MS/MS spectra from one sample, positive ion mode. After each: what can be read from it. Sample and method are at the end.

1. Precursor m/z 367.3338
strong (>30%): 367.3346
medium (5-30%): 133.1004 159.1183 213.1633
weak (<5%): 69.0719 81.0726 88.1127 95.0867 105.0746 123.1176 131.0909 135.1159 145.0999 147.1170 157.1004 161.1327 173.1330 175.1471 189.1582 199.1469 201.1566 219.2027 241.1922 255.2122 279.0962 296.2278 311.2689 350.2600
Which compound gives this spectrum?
The ion is C27H43+. Likely class: Steroids and steroid derivatives. Estimated probability 0.98. tR 339 s.
Peaks:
95.0867 = C7H11+
123.1176 = C9H15+
133.1004 = C10H13+
135.1159 = C10H15+
145.0999 = C11H13+
147.1170 = C11H15+
157.1004 = C12H13+
161.1327 = C12H17+
173.1330 = C13H17+ (loss of C14H26)
175.1471 = C13H19+ (loss of C14H24)
199.1469 = C15H19+ (loss of C12H24)
213.1633 = C16H21+ (loss of C11H22)
255.2122 = C19H27+ (loss of C8H16)
367.3346 = C27H43+ precursor
Structure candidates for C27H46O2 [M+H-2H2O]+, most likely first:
0.15 22R-hydroxycholesterol (LMST01010086), CC(C)CCC(O)C(C)C1CCC2C3CC=C4CC(O)CCC4(C)C3CCC12C
0.04 26-hydroxycholesterol, CC(CO)CCCC(C)C1CCC2C3CC=C4CC(O)CCC4(C)C3CCC12C
0.81 something else

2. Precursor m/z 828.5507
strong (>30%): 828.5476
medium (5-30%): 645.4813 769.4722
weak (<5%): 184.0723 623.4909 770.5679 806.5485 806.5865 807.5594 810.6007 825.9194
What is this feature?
Likely formula C46H80NO8P ([M+Na]+, ion C46H80NNaO8P+). Estimated probability 0.92. tR 371 s.
Peaks:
769.4722 = C43H71NaO8P+ (loss of C3H9N)
828.5476 = C46H80NNaO8P+ precursor

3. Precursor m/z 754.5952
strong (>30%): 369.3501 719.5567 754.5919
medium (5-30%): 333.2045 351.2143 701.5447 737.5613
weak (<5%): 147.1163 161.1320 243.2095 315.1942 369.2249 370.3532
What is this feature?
Likely formula C47H76O6 ([M+NH4]+, ion C47H80NO6+). Likely class: Steroids and steroid derivatives. Estimated probability 1.00. tR 422 s.
Peaks:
333.2045 = C20H29O4+
351.2143 = C20H31O5+
369.3501 = C27H45+
701.5447 = C47H73O4+ (loss of 2 H2O + NH3)
719.5567 = C47H75O5+ (loss of H2O + NH3)
754.5919 = C47H80NO6+ precursor
Structure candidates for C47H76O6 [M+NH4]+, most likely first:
0.09 CCCCCC(C=CC1C2CC(OO2)C1CC=CCCCC(=O)OC1CCC2(C)C(=CCC3C2CCC2(C)C(C(C)CCCC(C)C)CCC32)C1)OO
0.08 CCCCCC(O)C=CC1C(=O)CC(O)C1CC(=O)CCCCC(=O)OC1CCC2(C)C(=CCC3C2CCC2(C)C(C(C)CCCC(C)C)CCC32)C1 (in silico)
0.06 CCCCCC=CCC(C=CC1C2CC(OO2)C1CCCC(=O)OC1CCC2(C)C(=CCC3C2CCC2(C)C(C(C)CCCC(C)C)CCC32)C1)OO
0.04 CCCCCC=CC=CC1CC(C(CC=CCCCC(=O)OC2CCC3(C)C(=CCC4C3CCC3(C)C(C(C)CCCC(C)C)CCC43)C2)OO)OO1
0.73 something else

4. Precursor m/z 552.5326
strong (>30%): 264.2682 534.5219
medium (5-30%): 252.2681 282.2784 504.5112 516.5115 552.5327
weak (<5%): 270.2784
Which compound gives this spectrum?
Level 3: Cer 18:1;O2/17:0 | C35H69NO3 | [M+H]+. tR 426 s.
Peaks:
252.2681 = C17H34N+
264.2682 = C18H34N+
282.2784 = C18H36NO+
504.5112 = C34H66NO+ (loss of CH4O2)
516.5115 = C35H66NO+ (loss of 2 H2O)
534.5219 = C35H68NO2+ (loss of H2O)
552.5327 = C35H70NO3+ precursor

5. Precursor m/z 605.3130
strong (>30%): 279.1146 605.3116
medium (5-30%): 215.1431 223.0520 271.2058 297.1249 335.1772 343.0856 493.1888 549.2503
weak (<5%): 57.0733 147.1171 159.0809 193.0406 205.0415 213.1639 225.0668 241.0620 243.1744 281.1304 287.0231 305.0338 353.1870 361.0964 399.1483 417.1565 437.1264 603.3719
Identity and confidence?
Tentative: Bis (2,4-di-tert-butylphenyl) pentaerythritol diphosphite (C33H50O6P2, [M+H]+), CC(C)(C)c1ccc(OP2OCC3(CO2)COP(Oc2ccc(C(C)(C)C)cc2C(C)(C)C)OC3)c(C(C)(C)C)c1, or a close isomer. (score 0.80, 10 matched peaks). tR 438 s.
Peaks:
159.0809 = C11H11O+
213.1639 = C16H21+
215.1431 = C15H19O+
223.0520 = C11H12O3P+
243.1744 = C17H23O+
271.2058 = C19H27O+
605.3116 = C33H51O6P2+ precursor

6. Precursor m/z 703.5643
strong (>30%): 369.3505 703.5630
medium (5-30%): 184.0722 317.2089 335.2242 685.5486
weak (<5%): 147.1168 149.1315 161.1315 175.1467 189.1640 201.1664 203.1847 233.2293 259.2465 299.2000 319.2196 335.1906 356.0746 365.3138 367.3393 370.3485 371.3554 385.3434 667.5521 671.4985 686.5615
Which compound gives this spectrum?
The ion is C47H75O4+. Likely class: Steroids and steroid derivatives. Estimated probability 0.93. tR 465 s.
Peaks:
147.1168 = C11H15+
161.1315 = C12H17+
184.0722 = C9H12O4+•
189.1640 = C14H21+
299.2000 = C20H27O2+
317.2089 = C20H29O3+
335.2242 = C20H31O4+
369.3505 = C27H45+
385.3434 = C27H45O+
703.5630 = C47H75O4+ precursor

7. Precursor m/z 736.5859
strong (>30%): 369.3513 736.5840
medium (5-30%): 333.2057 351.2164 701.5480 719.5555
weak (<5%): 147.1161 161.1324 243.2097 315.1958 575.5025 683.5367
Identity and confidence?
Likely formula C47H74O5 ([M+NH4]+, ion C47H78NO5+). Likely class: Steroids and steroid derivatives. Estimated probability 0.94. tR 465 s.
Peaks:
333.2057 = C20H29O4+
351.2164 = C20H31O5+
369.3513 = C27H45+
701.5480 = C47H73O4+ (loss of H2O + NH3)
719.5555 = C47H75O5+ (loss of NH3)
736.5840 = C47H78NO5+ precursor

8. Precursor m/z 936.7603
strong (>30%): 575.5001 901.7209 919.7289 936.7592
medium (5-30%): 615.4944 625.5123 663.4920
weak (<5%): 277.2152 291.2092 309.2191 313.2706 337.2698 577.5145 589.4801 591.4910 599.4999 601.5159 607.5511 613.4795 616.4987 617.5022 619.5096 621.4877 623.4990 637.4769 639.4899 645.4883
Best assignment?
The ion is C57H103NNaO7+. Another ion of the same compound would help confirm this. Estimated probability 0.94. tR 553 s.
Peaks:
621.4877 = C39H66NaO4+
625.5123 = C39H70NaO4+
637.4769 = C39H66NaO5+
663.4920 = C41H68NaO5+
919.7289 = C57H100NaO7+ (loss of NH3)
936.7592 = C57H103NNaO7+ precursor

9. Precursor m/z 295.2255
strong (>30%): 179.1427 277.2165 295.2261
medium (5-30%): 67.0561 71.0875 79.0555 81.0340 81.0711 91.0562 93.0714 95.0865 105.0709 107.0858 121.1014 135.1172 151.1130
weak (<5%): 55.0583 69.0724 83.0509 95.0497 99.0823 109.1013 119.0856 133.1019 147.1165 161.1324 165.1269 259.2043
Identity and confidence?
The ion is C18H31O3+. Estimated probability 1.00. tR 569 s.
Peaks:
81.0340 = C5H5O+
81.0711 = C6H9+
95.0497 = C6H7O+
95.0865 = C7H11+
105.0709 = C8H9+ (loss of C10H22O3)
107.0858 = C8H11+ (loss of C10H20O3)
119.0856 = C9H11+ (loss of C9H20O3)
121.1014 = C9H13+ (loss of C9H18O3)
133.1019 = C10H13+ (loss of C8H18O3)
135.1172 = C10H15+ (loss of C8H16O3)
147.1165 = C11H15+ (loss of C7H16O3)
161.1324 = C12H17+ (loss of C6H14O3)
179.1427 = C12H19O+ (loss of C6H12O2)
277.2165 = C18H29O2+ (loss of H2O)
295.2261 = C18H31O3+ precursor

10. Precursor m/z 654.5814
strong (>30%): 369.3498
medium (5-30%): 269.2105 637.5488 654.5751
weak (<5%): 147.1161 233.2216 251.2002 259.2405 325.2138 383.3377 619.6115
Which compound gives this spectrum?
Likely formula C43H72O3 ([M+NH4]+, ion C43H76NO3+). Likely class: Steroids and steroid derivatives. Estimated probability 0.98. tR 575 s.
Peaks:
269.2105 = C16H29O3+
369.3498 = C27H45+
654.5751 = C43H76NO3+ precursor

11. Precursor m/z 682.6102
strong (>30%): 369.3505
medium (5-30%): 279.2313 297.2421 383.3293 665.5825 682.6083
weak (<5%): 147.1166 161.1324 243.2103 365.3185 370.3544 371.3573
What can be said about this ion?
[M+NH4]+ of CE 18:2;O, C45H76O3. Estimated probability 0.97. tR 580 s.
Peaks:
279.2313 = C18H31O2+
297.2421 = C18H33O3+
369.3505 = C27H45+
383.3293 = C27H43O+
665.5825 = C45H77O3+ (loss of NH3)
682.6083 = C45H80NO3+ precursor

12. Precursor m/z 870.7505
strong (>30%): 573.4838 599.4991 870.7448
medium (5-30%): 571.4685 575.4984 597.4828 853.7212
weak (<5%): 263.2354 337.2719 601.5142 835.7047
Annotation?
[M+NH4]+ of TG 52:5, C55H96O6 (rule-based lipid annotation). tR 600 s.
Peaks:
571.4685 = C37H63O4+
573.4838 = C37H65O4+
597.4828 = C39H65O4+
599.4991 = C39H67O4+
601.5142 = C39H69O4+
853.7212 = C55H97O6+ (loss of NH3)
870.7448 = C55H100NO6+ precursor

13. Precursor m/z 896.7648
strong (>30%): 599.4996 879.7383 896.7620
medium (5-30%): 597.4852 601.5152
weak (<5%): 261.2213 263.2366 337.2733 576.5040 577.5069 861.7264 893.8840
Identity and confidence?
Level 3: TG 54:6 | C57H98O6 | [M+NH4]+. tR 605 s.
Peaks:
597.4852 = C39H65O4+
599.4996 = C39H67O4+
601.5152 = C39H69O4+
861.7264 = C57H97O5+ (loss of H2O + NH3)
879.7383 = C57H99O6+ (loss of NH3)
896.7620 = C57H102NO6+ precursor

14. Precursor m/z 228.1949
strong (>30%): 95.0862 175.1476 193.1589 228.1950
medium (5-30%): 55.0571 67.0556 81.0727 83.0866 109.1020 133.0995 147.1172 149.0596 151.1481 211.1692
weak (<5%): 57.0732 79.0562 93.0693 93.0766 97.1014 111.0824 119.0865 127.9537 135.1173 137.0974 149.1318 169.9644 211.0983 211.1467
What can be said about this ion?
The ion is C13H26NO2+. Likely class: Fatty Acyls. Estimated probability 1.00. tR 1089 s.
Peaks:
83.0866 = C6H11+ (loss of C7H15NO2)
93.0693 = C7H9+ (loss of C6H17NO2)
95.0862 = C7H11+ (loss of C6H15NO2)
97.1014 = C7H13+ (loss of C6H13NO2)
109.1020 = C8H13+ (loss of C5H13NO2)
119.0865 = C9H11+ (loss of C4H15NO2)
135.1173 = C10H15+ (loss of C3H11NO2)
147.1172 = C11H15+ (loss of C2H11NO2)
149.1318 = C11H17+ (loss of C2H9NO2)
151.1481 = C11H19+ (loss of C2H7NO2)
175.1476 = C13H19+ (loss of 2 H2O + NH3)
193.1589 = C13H21O+ (loss of H2O + NH3)
211.1692 = C13H23O2+ (loss of NH3)
228.1950 = C13H26NO2+ precursor

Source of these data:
Source: Rattus norvegicus
Study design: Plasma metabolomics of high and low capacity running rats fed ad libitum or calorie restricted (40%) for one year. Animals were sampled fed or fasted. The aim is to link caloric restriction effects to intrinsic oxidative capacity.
Treatment: caloric restriction 40%
Material: plasma
Feeding state: Fast
Method: reversed phase LC-QTOF
Genotype: low capacity runner
Time: 52 weeks of diet
Data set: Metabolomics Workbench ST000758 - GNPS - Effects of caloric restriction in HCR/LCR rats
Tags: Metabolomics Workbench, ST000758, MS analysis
